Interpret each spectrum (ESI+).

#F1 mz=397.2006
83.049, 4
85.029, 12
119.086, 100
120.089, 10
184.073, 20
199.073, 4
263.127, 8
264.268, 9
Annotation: Ion formula C24H29O5+; adduct and structure open. Estimated probability 0.96. RT = 6.3 min.
Structure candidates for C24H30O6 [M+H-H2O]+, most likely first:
- Dimethyldibenzylidene sorbitol, Cc1ccc(C2OC3COC(c4ccc(C)c(C)c4)OC3C(C(O)CO)O2)cc1C (0.21)
- Cc1ccc(C)c(C2OC3COC(c4cc(C)ccc4C)OC3C(C(O)CO)O2)c1 (0.07)
- none of these (0.72)

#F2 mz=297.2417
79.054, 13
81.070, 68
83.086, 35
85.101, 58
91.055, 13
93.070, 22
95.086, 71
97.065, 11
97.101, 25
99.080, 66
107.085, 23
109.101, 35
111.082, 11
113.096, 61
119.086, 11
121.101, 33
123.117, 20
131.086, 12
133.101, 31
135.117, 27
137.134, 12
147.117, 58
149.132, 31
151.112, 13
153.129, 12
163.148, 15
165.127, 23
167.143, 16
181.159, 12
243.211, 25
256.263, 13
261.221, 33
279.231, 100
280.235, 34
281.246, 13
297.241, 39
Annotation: Ion formula C18H33O3+; adduct and structure open. Estimated probability 1.00. RT = 6.3 min

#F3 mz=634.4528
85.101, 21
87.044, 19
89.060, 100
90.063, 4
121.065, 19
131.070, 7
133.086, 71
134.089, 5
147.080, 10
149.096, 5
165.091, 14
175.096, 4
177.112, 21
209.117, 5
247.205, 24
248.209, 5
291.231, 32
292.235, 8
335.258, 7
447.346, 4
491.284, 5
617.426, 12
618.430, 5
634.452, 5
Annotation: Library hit: Nonoxynol-9; C33H60O10; [M+NH4]+; C(COCCOCCOCCOCCOCCOCCO)OCCOCCOc1ccc(CCCCCCCCC)cc1. Isomers are not excluded. RT = 6.4 min

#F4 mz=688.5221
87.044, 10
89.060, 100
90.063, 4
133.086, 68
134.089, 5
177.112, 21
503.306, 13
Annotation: Likely formula C34H70O12 ([M+NH4]+, ion C34H74NO12+). Class: Organooxygen compounds. Estimated probability 0.89. RT = 6.4 min.
Structure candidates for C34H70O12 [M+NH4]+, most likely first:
- CCCCCCCCCCCCOCCOCCOCCOCCOCCOCCOCCOCCOCCOCCOCCO (0.36)
- CCCCCCCCCCC(C)OCCOCCOCCOCCOCCOCCOCCOCCOCCOCCOCCO (in silico) (0.04)
- none of these (0.60)

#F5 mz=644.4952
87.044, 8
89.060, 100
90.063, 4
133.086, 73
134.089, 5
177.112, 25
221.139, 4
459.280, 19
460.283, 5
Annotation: Likely formula C32H66O11 ([M+NH4]+, ion C32H70NO11+). Class: Organooxygen compounds. Estimated probability 0.90. RT = 6.4 min.
Structure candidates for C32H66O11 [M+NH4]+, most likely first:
- CCCCCCCCCCCCOCCOCCOCCOCCOCCOCCOCCOCCOCCOCCO (0.37)
- CC(C)CC(C)CC(CC(C)C)OCCOCCOCCOCCOCCOCCOCCOCCOCCOCCO (0.06)
- CCCCCCCCCCC(C)OCCOCCOCCOCCOCCOCCOCCOCCOCCOCCO (in silico) (0.04)
- none of these (0.53)

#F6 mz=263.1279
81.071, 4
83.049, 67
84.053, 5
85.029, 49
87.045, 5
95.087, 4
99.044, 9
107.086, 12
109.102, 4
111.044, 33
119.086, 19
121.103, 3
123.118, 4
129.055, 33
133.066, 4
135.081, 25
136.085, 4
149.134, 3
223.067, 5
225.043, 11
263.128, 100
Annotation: Ion formula C15H19O4+; adduct and structure open. Estimated probability 0.99. RT = 6.4 min

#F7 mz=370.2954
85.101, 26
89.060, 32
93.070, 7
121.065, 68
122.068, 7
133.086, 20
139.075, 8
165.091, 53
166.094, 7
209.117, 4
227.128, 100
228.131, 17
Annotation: Likely formula C21H36O4 ([M+NH4]+, ion C21H40NO4+). Class: Phenol ethers. Estimated probability 0.99. RT = 6.5 min.
Structure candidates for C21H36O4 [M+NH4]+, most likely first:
- CCCCCCC(C)(C)c1ccc(OCCOCCOCCO)cc1 (0.29)
- none of these (0.71)

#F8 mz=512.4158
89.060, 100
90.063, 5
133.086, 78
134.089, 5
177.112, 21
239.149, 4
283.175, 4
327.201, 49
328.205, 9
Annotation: Likely formula C26H54O8 ([M+NH4]+, ion C26H58NO8+). Estimated probability 0.95. RT = 6.5 min.
Structure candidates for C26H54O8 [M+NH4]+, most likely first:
- Dodecylheptaglycol, CCCCCCCCCCCCOCCOCCOCCOCCOCCOCCOCCO (0.30)
- CCCCCCCCCCC(C)OCCOCCOCCOCCOCCOCCOCCO (in silico) (0.05)
- none of these (0.65)

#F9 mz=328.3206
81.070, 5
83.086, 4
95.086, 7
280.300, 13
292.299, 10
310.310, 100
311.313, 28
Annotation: Likely formula C20H41NO2 ([M+H]+, ion C20H42NO2+). Class: Organooxygen compounds. Estimated probability 0.97. RT = 6.5 min

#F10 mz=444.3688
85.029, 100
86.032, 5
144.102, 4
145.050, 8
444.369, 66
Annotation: Level 3: CAR 18:0;O | C25H49NO5 | [M+H]+. The places of the oxygens and of any double bond are not determined. RT = 6.5 min

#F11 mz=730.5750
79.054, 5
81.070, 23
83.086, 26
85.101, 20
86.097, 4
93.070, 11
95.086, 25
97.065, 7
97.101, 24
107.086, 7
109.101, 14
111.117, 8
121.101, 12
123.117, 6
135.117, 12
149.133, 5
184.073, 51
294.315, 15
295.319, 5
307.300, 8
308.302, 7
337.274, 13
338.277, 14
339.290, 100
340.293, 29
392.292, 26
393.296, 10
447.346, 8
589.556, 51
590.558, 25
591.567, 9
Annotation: Ion formula C41H81NO7P+; adduct and structure open. Class: Glycerophospholipids. Estimated probability 0.99. RT = 6.5 min

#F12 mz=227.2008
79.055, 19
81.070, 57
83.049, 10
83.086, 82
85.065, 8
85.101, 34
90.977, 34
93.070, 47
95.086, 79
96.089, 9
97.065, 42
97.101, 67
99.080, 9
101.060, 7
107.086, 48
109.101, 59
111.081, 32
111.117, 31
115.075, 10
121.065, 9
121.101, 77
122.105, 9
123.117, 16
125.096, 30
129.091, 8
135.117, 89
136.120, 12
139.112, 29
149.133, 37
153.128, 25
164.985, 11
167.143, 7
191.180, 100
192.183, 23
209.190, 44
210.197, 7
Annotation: Likely formula C14H26O2 ([M+H]+, ion C14H27O2+). Estimated probability 0.96. RT = 6.6 min.
Structure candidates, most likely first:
- delta-Tetradecalactone, CCCCCCCCCC1CCCC(=O)O1 as [M+H]+ (0.13)
- gamma-Tetradecalactone, CCCCCCCCCCC1CCC(=O)O1 as [M+H]+ (0.07)
- hydroxytetradecanoate, CCCCCCCCCCCC(O)CC(=O)O as [M+H-H2O]+ (0.06)
- none of these (0.74)

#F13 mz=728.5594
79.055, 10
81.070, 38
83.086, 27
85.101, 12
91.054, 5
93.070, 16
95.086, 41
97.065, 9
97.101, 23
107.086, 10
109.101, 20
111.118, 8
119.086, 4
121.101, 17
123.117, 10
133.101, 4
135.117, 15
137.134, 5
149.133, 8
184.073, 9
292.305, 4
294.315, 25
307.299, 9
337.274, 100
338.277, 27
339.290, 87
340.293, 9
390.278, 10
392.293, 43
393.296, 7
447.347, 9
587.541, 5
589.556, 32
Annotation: Likely formula C41H78NO7P ([M+H]+, ion C41H79NO7P+). Class: Glycerophospholipids. Estimated probability 0.92. RT = 6.6 min

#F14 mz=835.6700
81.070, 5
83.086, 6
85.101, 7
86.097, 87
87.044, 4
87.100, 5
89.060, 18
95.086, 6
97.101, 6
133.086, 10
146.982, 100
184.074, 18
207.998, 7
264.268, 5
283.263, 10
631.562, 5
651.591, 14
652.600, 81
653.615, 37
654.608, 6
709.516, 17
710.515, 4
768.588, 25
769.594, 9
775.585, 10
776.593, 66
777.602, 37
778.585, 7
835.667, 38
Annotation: Likely formula C47H93N2O6P ([M+Na]+, ion C47H93N2NaO6P+). Estimated probability 0.93. RT = 6.6 min

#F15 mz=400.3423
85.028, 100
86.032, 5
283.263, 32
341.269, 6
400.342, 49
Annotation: Lipid: CAR 16:0 (C23H45NO4, [M+H]+). RT = 6.7 min

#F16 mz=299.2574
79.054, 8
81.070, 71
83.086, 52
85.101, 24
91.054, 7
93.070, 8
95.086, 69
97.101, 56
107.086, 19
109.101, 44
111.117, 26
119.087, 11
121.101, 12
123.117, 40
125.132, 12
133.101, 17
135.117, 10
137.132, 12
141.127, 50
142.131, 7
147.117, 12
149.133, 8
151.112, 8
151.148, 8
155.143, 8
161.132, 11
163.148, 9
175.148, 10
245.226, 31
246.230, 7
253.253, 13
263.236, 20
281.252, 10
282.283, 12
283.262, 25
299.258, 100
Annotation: Ion formula C18H35O3+; adduct and structure open. Estimated probability 1.00. RT = 6.7 min

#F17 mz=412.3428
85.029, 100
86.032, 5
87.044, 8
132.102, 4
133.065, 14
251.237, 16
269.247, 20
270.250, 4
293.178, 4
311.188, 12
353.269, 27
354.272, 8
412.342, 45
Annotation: Level 3: CAR 17:1 | C24H45NO4 | [M+H]+. RT = 6.8 min

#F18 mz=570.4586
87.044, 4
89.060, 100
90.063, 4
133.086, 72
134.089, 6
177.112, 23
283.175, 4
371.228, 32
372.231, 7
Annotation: Likely formula C29H60O9 ([M+NH4]+, ion C29H64NO9+). Class: Organooxygen compounds. Estimated probability 0.96. RT = 6.8 min.
Structure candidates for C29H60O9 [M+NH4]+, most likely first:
- CCCCCCCCCCCC(C)OCCOCCOCCOCCOCCOCCOCCOCCO (0.26)
- CCCCCCCCCCCCCOCCOCCOCCOCCOCCOCCOCCOCCO (0.14)
- CCCCCCCCCCC(CC)OCCOCCOCCOCCOCCOCCOCCOCCO (in silico) (0.04)
- CCCCCCC(CCCCCC)OCCOCCOCCOCCOCCOCCOCCOCCO (in silico) (0.03)
- none of these (0.53)

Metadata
The study covers: Homo sapiens, Propionibacterium acnes
Acquired on: Q Exactive
Preparation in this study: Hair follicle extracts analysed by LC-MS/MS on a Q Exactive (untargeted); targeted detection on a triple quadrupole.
Data set: hair follicles propimycin detection
